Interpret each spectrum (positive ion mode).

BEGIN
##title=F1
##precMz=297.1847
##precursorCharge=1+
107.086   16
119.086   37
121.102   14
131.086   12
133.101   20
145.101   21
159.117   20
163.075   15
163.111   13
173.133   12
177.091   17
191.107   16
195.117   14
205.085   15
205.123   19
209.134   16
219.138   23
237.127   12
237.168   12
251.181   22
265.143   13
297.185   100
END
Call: The ion is C20H25O2+. Estimated probability 1.00. Retention time: 9.1 min.
Annotated peaks: m/z 107.086 C8H11+; m/z 119.086 C9H11+; m/z 121.102 C9H13+; m/z 131.086 C10H11+; m/z 133.101 C10H13+; m/z 145.101 C11H13+; m/z 159.117 C12H15+; m/z 163.075 C10H11O2+; m/z 163.111 C11H15O+; m/z 173.133 C13H17+; m/z 177.091 C11H13O2+; m/z 191.107 C12H15O2+; m/z 195.117 C15H15+; m/z 205.123 C13H17O2+; m/z 209.134 C16H17+; m/z 237.127 C17H17O+; m/z 251.181 C19H23+; m/z 297.185 C20H25O2+ (precursor)

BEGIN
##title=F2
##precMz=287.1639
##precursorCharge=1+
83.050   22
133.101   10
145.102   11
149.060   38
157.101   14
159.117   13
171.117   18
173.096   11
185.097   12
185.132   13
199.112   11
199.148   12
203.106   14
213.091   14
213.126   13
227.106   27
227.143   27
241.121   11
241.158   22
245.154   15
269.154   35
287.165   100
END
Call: The ion is C18H23O3+. Estimated probability 1.00. Retention time: 9.2 min.
Annotated peaks: m/z 83.050 C5H7O+; m/z 133.101 C10H13+; m/z 145.102 C11H13+; m/z 149.060 C9H9O2+; m/z 157.101 C12H13+; m/z 159.117 C12H15+; m/z 171.117 C13H15+; m/z 173.096 C12H13O+; m/z 185.097 C13H13O+; m/z 185.132 C14H17+; m/z 199.112 C14H15O+; m/z 199.148 C15H19+; m/z 213.091 C14H13O2+; m/z 227.106 C15H15O2+; m/z 241.158 C17H21O+; m/z 245.154 C16H21O2+; m/z 269.154 C18H21O2+; m/z 287.165 C18H23O3+ (precursor)

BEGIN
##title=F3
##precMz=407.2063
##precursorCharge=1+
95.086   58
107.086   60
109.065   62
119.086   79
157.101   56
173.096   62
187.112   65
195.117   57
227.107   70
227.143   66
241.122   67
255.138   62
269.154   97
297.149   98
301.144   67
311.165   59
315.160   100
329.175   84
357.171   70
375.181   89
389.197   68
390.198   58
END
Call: The ion is C22H31O7+. Estimated probability 1.00. Retention time: 9.3 min.
Annotated peaks: m/z 95.086 C7H11+; m/z 107.086 C8H11+; m/z 109.065 C7H9O+; m/z 119.086 C9H11+; m/z 157.101 C12H13+; m/z 173.096 C12H13O+; m/z 187.112 C13H15O+; m/z 195.117 C15H15+; m/z 227.107 C15H15O2+; m/z 227.143 C16H19O+; m/z 269.154 C18H21O2+; m/z 297.149 C19H21O3+; m/z 301.144 C18H21O4+; m/z 311.165 C20H23O3+; m/z 315.160 C19H23O4+; m/z 329.175 C20H25O4+; m/z 357.171 C21H25O5+; m/z 375.181 C21H27O6+; m/z 389.197 C22H29O6+

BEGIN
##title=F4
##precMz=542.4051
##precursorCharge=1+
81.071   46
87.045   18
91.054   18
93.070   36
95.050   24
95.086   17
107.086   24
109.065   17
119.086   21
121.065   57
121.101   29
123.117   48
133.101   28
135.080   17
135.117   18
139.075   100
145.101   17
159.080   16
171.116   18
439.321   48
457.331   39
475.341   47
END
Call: Ion C30H56NO7+, likely [M+NH4]+ of C30H52O7; structure open. Estimated probability 0.95. Retention time: 9.3 min.
Annotated peaks: m/z 81.071 C6H9+; m/z 87.045 C4H7O2+; m/z 91.054 C7H7+; m/z 93.070 C7H9+; m/z 95.050 C6H7O+; m/z 95.086 C7H11+; m/z 107.086 C8H11+; m/z 109.065 C7H9O+; m/z 119.086 C9H11+; m/z 121.065 C8H9O+; m/z 121.101 C9H13+; m/z 123.117 C9H15+; m/z 133.101 C10H13+; m/z 135.080 C9H11O+; m/z 135.117 C10H15+; m/z 139.075 C8H11O2+; m/z 145.101 C11H13+; m/z 159.080 C11H11O+; m/z 439.321 C29H43O3+; m/z 475.341 C29H47O5+

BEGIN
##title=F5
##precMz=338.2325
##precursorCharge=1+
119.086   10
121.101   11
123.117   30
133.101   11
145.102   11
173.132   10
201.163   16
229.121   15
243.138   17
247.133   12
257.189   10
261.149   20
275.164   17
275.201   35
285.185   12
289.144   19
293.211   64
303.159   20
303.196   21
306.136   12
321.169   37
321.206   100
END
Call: Ion C19H32NO4+, likely [M+NH4]+ of C19H28O4; structure open. Estimated probability 0.90. Retention time: 9.3 min.
Annotated peaks: m/z 119.086 C9H11+; m/z 121.101 C9H13+; m/z 123.117 C9H15+; m/z 133.101 C10H13+; m/z 145.102 C11H13+; m/z 173.132 C13H17+; m/z 261.149 C16H21O3+; m/z 275.164 C17H23O3+; m/z 275.201 C18H27O2+; m/z 285.185 C19H25O2+; m/z 303.196 C19H27O3+; m/z 321.206 C19H29O4+

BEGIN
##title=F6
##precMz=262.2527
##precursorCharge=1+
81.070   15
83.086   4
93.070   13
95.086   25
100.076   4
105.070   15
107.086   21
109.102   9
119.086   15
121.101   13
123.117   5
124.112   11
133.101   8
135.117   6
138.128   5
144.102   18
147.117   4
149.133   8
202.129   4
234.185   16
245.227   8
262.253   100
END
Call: The ion is C18H32N+. Estimated probability 1.00. Retention time: 9.3 min.
Annotated peaks: m/z 81.070 C6H9+; m/z 83.086 C6H11+; m/z 93.070 C7H9+; m/z 95.086 C7H11+; m/z 105.070 C8H9+; m/z 107.086 C8H11+; m/z 109.102 C8H13+; m/z 119.086 C9H11+; m/z 121.101 C9H13+; m/z 123.117 C9H15+; m/z 124.112 C8H14N+; m/z 133.101 C10H13+; m/z 135.117 C10H15+; m/z 138.128 C9H16N+; m/z 147.117 C11H15+; m/z 149.133 C11H17+; m/z 245.227 C18H29+; m/z 262.253 C18H32N+ (precursor)

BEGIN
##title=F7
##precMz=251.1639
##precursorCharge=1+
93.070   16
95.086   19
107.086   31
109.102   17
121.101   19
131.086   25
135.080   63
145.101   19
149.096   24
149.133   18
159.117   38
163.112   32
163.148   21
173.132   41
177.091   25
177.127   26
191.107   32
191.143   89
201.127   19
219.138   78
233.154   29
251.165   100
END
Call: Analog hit: a known compound | CC(C(=O)O)=C1CCC2(C)CCC(=O)C(C)C2C1=O | [M+H]+ | delta -13.9793 | +H2 -O. Ion C15H23O3+, neutral C15H22O3. Most simply a carbonyl reduced to CH2, position undetermined. The link is tentative. Retention time: 9.4 min.
Annotated peaks: m/z 93.070 C7H9+; m/z 95.086 C7H11+; m/z 107.086 C8H11+; m/z 109.102 C8H13+; m/z 121.101 C9H13+; m/z 131.086 C10H11+; m/z 135.080 C9H11O+; m/z 145.101 C11H13+; m/z 149.096 C10H13O+; m/z 149.133 C11H17+; m/z 159.117 C12H15+; m/z 163.112 C11H15O+; m/z 163.148 C12H19+; m/z 173.132 C13H17+; m/z 177.091 C11H13O2+; m/z 177.127 C12H17O+; m/z 191.107 C12H15O2+; m/z 191.143 C13H19O+; m/z 201.127 C14H17O+; m/z 219.138 C14H19O2+; m/z 233.154 C15H21O2+; m/z 251.165 C15H23O3+ (precursor)

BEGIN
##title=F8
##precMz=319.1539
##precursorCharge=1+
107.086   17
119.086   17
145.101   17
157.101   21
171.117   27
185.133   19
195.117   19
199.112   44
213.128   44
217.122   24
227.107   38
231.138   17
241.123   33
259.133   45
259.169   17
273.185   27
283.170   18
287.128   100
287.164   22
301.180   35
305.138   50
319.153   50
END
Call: No confident match or formula. Retention time: 9.4 min.

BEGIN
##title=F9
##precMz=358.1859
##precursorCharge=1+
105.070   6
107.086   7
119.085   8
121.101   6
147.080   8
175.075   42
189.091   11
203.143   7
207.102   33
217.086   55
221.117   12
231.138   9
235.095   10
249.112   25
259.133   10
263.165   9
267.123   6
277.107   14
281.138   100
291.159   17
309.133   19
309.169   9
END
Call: Ion C17H28NO7+, likely [M+NH4]+ of C17H24O7; structure open. Estimated probability 0.98. Retention time: 9.4 min.
Annotated peaks: m/z 105.070 C8H9+; m/z 107.086 C8H11+; m/z 119.085 C9H11+; m/z 121.101 C9H13+; m/z 147.080 C10H11O+; m/z 175.075 C11H11O2+; m/z 189.091 C12H13O2+; m/z 203.143 C14H19O+; m/z 207.102 C12H15O3+; m/z 231.138 C15H19O2+; m/z 259.133 C16H19O3+; m/z 263.165 C16H23O3+; m/z 267.123 C14H19O5+; m/z 277.107 C15H17O5+; m/z 281.138 C15H21O5+

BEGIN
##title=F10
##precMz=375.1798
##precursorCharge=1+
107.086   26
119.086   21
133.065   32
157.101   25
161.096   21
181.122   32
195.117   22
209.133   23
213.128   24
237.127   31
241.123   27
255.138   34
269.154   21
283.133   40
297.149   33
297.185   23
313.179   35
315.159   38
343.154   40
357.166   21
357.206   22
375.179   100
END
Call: Not annotated. Retention time: 9.4 min.

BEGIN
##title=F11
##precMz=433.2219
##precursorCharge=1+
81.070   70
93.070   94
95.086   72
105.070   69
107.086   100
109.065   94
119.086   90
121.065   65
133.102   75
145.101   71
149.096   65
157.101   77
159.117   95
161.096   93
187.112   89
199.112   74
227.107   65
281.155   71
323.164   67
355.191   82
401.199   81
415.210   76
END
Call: Ion C24H33O7+, likely [M+H]+ of C24H32O7; structure open. Estimated probability 0.71. Retention time: 9.5 min.
Annotated peaks: m/z 81.070 C6H9+; m/z 93.070 C7H9+; m/z 95.086 C7H11+; m/z 105.070 C8H9+; m/z 107.086 C8H11+; m/z 109.065 C7H9O+; m/z 119.086 C9H11+; m/z 121.065 C8H9O+; m/z 133.102 C10H13+; m/z 145.101 C11H13+; m/z 149.096 C10H13O+; m/z 157.101 C12H13+; m/z 159.117 C12H15+; m/z 161.096 C11H13O+; m/z 187.112 C13H15O+; m/z 199.112 C14H15O+; m/z 227.107 C15H15O2+; m/z 281.155 C19H21O2+; m/z 355.191 C22H27O4+

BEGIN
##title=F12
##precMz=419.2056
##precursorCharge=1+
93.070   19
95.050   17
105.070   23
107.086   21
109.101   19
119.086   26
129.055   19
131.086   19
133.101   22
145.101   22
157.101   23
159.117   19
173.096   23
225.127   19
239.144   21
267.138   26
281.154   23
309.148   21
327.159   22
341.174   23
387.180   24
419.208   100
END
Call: The ion is C23H31O7+. Estimated probability 0.99. Retention time: 9.5 min.
Annotated peaks: m/z 93.070 C7H9+; m/z 95.050 C6H7O+; m/z 105.070 C8H9+; m/z 107.086 C8H11+; m/z 109.101 C8H13+; m/z 119.086 C9H11+; m/z 129.055 C6H9O3+; m/z 131.086 C10H11+; m/z 133.101 C10H13+; m/z 145.101 C11H13+; m/z 157.101 C12H13+; m/z 159.117 C12H15+; m/z 173.096 C12H13O+; m/z 225.127 C16H17O+; m/z 239.144 C17H19O+; m/z 267.138 C18H19O2+; m/z 281.154 C19H21O2+; m/z 309.148 C20H21O3+; m/z 419.208 C23H31O7+ (precursor)

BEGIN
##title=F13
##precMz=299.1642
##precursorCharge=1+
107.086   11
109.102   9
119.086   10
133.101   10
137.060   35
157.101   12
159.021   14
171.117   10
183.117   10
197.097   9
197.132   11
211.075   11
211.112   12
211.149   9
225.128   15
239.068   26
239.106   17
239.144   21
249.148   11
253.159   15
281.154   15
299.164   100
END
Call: The ion is C19H23O3+. Estimated probability 1.00. Retention time: 9.6 min.
Annotated peaks: m/z 107.086 C8H11+; m/z 109.102 C8H13+; m/z 119.086 C9H11+; m/z 133.101 C10H13+; m/z 137.060 C8H9O2+; m/z 157.101 C12H13+; m/z 171.117 C13H15+; m/z 183.117 C14H15+; m/z 197.097 C14H13O+; m/z 197.132 C15H17+; m/z 211.112 C15H15O+; m/z 211.149 C16H19+; m/z 225.128 C16H17O+; m/z 239.144 C17H19O+; m/z 253.159 C18H21O+; m/z 281.154 C19H21O2+; m/z 299.164 C19H23O3+ (precursor)

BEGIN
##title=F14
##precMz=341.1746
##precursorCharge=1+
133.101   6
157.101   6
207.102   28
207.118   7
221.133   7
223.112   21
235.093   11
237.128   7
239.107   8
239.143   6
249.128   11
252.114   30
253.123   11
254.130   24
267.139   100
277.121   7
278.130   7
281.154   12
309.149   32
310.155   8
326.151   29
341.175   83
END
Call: The ion is C21H25O4+. Estimated probability 0.99. Retention time: 9.9 min.
Annotated peaks: m/z 133.101 C10H13+; m/z 157.101 C12H13+; m/z 207.102 C12H15O3+; m/z 207.118 C16H15+; m/z 221.133 C17H17+; m/z 223.112 C16H15O+; m/z 237.128 C17H17O+; m/z 239.107 C16H15O2+; m/z 239.143 C17H19O+; m/z 249.128 C18H17O+; m/z 252.114 C17H16O2+•; m/z 253.123 C17H17O2+; m/z 254.130 C17H18O2+•; m/z 267.139 C18H19O2+; m/z 281.154 C19H21O2+; m/z 309.149 C20H21O3+; m/z 326.151 C20H22O4+•; m/z 341.175 C21H25O4+ (precursor)

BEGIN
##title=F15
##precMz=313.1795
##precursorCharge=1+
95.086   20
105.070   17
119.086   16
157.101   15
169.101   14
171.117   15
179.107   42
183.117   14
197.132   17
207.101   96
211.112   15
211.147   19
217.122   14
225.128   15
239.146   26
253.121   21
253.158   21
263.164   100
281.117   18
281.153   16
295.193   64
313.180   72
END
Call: The ion is C20H25O3+. Estimated probability 1.00. Retention time: 9.9 min.
Annotated peaks: m/z 95.086 C7H11+; m/z 105.070 C8H9+; m/z 119.086 C9H11+; m/z 157.101 C12H13+; m/z 169.101 C13H13+; m/z 171.117 C13H15+; m/z 179.107 C11H15O2+; m/z 183.117 C14H15+; m/z 197.132 C15H17+; m/z 207.101 C12H15O3+; m/z 211.112 C15H15O+; m/z 225.128 C16H17O+; m/z 253.158 C18H21O+; m/z 263.164 C16H23O3+; m/z 281.153 C19H21O2+; m/z 313.180 C20H25O3+ (precursor)

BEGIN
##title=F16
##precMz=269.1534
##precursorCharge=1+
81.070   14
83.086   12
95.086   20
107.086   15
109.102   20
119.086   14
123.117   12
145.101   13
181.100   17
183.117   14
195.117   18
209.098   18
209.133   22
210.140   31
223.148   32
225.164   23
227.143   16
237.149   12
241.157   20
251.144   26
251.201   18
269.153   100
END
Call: The ion is C18H21O2+. Estimated probability 1.00. Retention time: 10.0 min.
Annotated peaks: m/z 81.070 C6H9+; m/z 83.086 C6H11+; m/z 95.086 C7H11+; m/z 107.086 C8H11+; m/z 109.102 C8H13+; m/z 119.086 C9H11+; m/z 123.117 C9H15+; m/z 145.101 C11H13+; m/z 183.117 C14H15+; m/z 195.117 C15H15+; m/z 209.133 C16H17+; m/z 210.140 C16H18+•; m/z 223.148 C17H19+; m/z 225.164 C17H21+; m/z 227.143 C16H19O+; m/z 251.144 C18H19O+; m/z 269.153 C18H21O2+ (precursor)

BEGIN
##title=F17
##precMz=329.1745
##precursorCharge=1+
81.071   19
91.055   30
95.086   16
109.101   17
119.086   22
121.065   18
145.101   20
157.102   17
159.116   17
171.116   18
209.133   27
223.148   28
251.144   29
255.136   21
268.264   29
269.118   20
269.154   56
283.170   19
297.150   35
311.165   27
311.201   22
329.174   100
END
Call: The ion is C20H25O4+. Estimated probability 1.00. Retention time: 10.0 min.
Annotated peaks: m/z 81.071 C6H9+; m/z 91.055 C7H7+; m/z 95.086 C7H11+; m/z 109.101 C8H13+; m/z 119.086 C9H11+; m/z 121.065 C8H9O+; m/z 145.101 C11H13+; m/z 157.102 C12H13+; m/z 159.116 C12H15+; m/z 171.116 C13H15+; m/z 209.133 C16H17+; m/z 223.148 C17H19+; m/z 251.144 C18H19O+; m/z 269.118 C17H17O3+; m/z 269.154 C18H21O2+; m/z 283.170 C19H23O2+; m/z 297.150 C19H21O3+; m/z 311.165 C20H23O3+; m/z 329.174 C20H25O4+ (precursor)

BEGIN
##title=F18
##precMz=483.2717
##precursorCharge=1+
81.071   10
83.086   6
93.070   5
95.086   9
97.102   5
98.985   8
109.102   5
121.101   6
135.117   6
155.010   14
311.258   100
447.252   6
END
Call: Ion C22H44O9P+, likely [M+H]+ of C22H43O9P; structure open. Class: Glycerophospholipids. Estimated probability 0.98. Retention time: 10.1 min.
Annotated peaks: m/z 81.071 C6H9+; m/z 83.086 C6H11+; m/z 93.070 C7H9+; m/z 95.086 C7H11+; m/z 97.102 C7H13+; m/z 98.985 H4O4P+; m/z 109.102 C8H13+; m/z 121.101 C9H13+; m/z 135.117 C10H15+; m/z 155.010 C3H8O5P+; m/z 311.258 C19H35O3+; m/z 447.252 C22H40O7P+

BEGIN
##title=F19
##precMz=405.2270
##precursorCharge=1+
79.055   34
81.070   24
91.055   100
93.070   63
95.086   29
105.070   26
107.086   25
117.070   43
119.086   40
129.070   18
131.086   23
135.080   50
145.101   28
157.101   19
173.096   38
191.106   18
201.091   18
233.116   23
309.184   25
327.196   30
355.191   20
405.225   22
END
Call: Ion C23H33O6+, likely [M+H]+ of C23H32O6; structure open. Estimated probability 0.86. Retention time: 10.2 min.
Annotated peaks: m/z 79.055 C6H7+; m/z 81.070 C6H9+; m/z 91.055 C7H7+; m/z 93.070 C7H9+; m/z 95.086 C7H11+; m/z 105.070 C8H9+; m/z 107.086 C8H11+; m/z 117.070 C9H9+; m/z 119.086 C9H11+; m/z 129.070 C10H9+; m/z 131.086 C10H11+; m/z 135.080 C9H11O+; m/z 145.101 C11H13+; m/z 157.101 C12H13+; m/z 173.096 C12H13O+; m/z 191.106 C12H15O2+; m/z 201.091 C13H13O2+; m/z 327.196 C21H27O3+; m/z 355.191 C22H27O4+; m/z 405.225 C23H33O6+ (precursor)

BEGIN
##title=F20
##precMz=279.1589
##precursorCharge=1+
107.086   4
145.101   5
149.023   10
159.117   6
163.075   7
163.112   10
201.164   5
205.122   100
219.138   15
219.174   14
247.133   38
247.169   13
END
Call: Ion C16H23O4+, likely [M+H]+ of C16H22O4; structure open. Estimated probability 0.90. Retention time: 10.2 min.
Annotated peaks: m/z 107.086 C8H11+; m/z 145.101 C11H13+; m/z 149.023 C8H5O3+; m/z 159.117 C12H15+; m/z 163.075 C10H11O2+; m/z 163.112 C11H15O+; m/z 201.164 C15H21+; m/z 205.122 C13H17O2+; m/z 219.138 C14H19O2+; m/z 247.133 C15H19O3+

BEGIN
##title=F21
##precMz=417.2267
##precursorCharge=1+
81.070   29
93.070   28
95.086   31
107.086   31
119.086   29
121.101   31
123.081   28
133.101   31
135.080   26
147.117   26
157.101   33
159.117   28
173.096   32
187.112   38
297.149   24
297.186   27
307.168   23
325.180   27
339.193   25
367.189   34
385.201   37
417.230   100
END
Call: The ion is C24H33O6+. Estimated probability 0.99. Retention time: 10.2 min.
Annotated peaks: m/z 81.070 C6H9+; m/z 93.070 C7H9+; m/z 95.086 C7H11+; m/z 107.086 C8H11+; m/z 119.086 C9H11+; m/z 121.101 C9H13+; m/z 123.081 C8H11O+; m/z 133.101 C10H13+; m/z 135.080 C9H11O+; m/z 147.117 C11H15+; m/z 157.101 C12H13+; m/z 159.117 C12H15+; m/z 173.096 C12H13O+; m/z 187.112 C13H15O+; m/z 297.149 C19H21O3+; m/z 297.186 C20H25O2+; m/z 325.180 C21H25O3+; m/z 385.201 C23H29O5+; m/z 417.230 C24H33O6+ (precursor)

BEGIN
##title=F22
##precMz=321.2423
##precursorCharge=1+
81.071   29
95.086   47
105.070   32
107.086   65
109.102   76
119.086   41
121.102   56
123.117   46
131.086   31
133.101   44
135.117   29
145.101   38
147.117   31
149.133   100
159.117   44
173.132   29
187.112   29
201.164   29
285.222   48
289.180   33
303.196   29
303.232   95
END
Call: The ion is C20H33O3+. Class: Prenol lipids. Estimated probability 1.00. Retention time: 10.2 min.
Annotated peaks: m/z 81.071 C6H9+; m/z 95.086 C7H11+; m/z 105.070 C8H9+; m/z 107.086 C8H11+; m/z 109.102 C8H13+; m/z 119.086 C9H11+; m/z 121.102 C9H13+; m/z 123.117 C9H15+; m/z 131.086 C10H11+; m/z 133.101 C10H13+; m/z 135.117 C10H15+; m/z 145.101 C11H13+; m/z 147.117 C11H15+; m/z 149.133 C11H17+; m/z 159.117 C12H15+; m/z 173.132 C13H17+; m/z 201.164 C15H21+; m/z 285.222 C20H29O+; m/z 303.232 C20H31O2+

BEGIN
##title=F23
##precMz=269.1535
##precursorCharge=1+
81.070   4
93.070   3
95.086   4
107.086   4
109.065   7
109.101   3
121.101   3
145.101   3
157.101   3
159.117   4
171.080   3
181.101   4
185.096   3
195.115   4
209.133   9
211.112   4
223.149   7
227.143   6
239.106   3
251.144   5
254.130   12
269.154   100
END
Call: The ion is C18H21O2+. Estimated probability 1.00. Retention time: 10.4 min.
Annotated peaks: m/z 81.070 C6H9+; m/z 93.070 C7H9+; m/z 95.086 C7H11+; m/z 107.086 C8H11+; m/z 109.065 C7H9O+; m/z 109.101 C8H13+; m/z 121.101 C9H13+; m/z 145.101 C11H13+; m/z 157.101 C12H13+; m/z 159.117 C12H15+; m/z 171.080 C12H11O+; m/z 181.101 C14H13+; m/z 185.096 C13H13O+; m/z 209.133 C16H17+; m/z 211.112 C15H15O+; m/z 223.149 C17H19+; m/z 227.143 C16H19O+; m/z 251.144 C18H19O+; m/z 254.130 C17H18O2+•; m/z 269.154 C18H21O2+ (precursor)

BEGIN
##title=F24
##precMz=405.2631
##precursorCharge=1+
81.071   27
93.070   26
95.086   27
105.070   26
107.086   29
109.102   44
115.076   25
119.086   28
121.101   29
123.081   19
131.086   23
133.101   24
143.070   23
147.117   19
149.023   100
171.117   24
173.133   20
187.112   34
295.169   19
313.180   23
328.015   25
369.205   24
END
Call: Ion C24H37O5+, likely [M+H]+ of C24H36O5; structure open. Estimated probability 0.91. Retention time: 10.4 min.
Annotated peaks: m/z 81.071 C6H9+; m/z 93.070 C7H9+; m/z 95.086 C7H11+; m/z 105.070 C8H9+; m/z 107.086 C8H11+; m/z 109.102 C8H13+; m/z 115.076 C6H11O2+; m/z 119.086 C9H11+; m/z 121.101 C9H13+; m/z 123.081 C8H11O+; m/z 131.086 C10H11+; m/z 133.101 C10H13+; m/z 143.070 C7H11O3+; m/z 147.117 C11H15+; m/z 149.023 C8H5O3+; m/z 171.117 C13H15+; m/z 173.133 C13H17+; m/z 187.112 C13H15O+

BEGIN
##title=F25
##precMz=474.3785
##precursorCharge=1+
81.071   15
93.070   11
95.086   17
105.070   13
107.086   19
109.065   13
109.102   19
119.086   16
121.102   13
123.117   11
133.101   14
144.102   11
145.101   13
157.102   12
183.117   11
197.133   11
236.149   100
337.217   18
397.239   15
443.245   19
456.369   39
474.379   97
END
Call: Lipid: LDGTS 16:0 (C26H51NO6, [M+H]+). The spectrum gives chain length, not branching or attachment site. Retention time: 10.5 min.
Annotated peaks: m/z 81.071 C6H9+; m/z 93.070 C7H9+; m/z 95.086 C7H11+; m/z 105.070 C8H9+; m/z 107.086 C8H11+; m/z 109.065 C7H9O+; m/z 109.102 C8H13+; m/z 119.086 C9H11+; m/z 121.102 C9H13+; m/z 123.117 C9H15+; m/z 133.101 C10H13+; m/z 144.102 C7H14NO2+; m/z 145.101 C11H13+; m/z 157.102 C12H13+; m/z 183.117 C14H15+; m/z 197.133 C15H17+; m/z 236.149 C10H22NO5+; m/z 456.369 C26H50NO5+; m/z 474.379 C26H52NO6+ (precursor)

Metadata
Source given for the study: environmental samples
Acquired on: Q Exactive
Study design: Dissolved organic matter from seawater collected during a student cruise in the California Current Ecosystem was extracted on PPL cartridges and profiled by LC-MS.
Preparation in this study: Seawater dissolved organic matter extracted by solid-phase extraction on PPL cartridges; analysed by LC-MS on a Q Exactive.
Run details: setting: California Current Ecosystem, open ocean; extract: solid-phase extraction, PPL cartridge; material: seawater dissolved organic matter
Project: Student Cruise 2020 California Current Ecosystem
Tags: DOM, Ocean, CCE
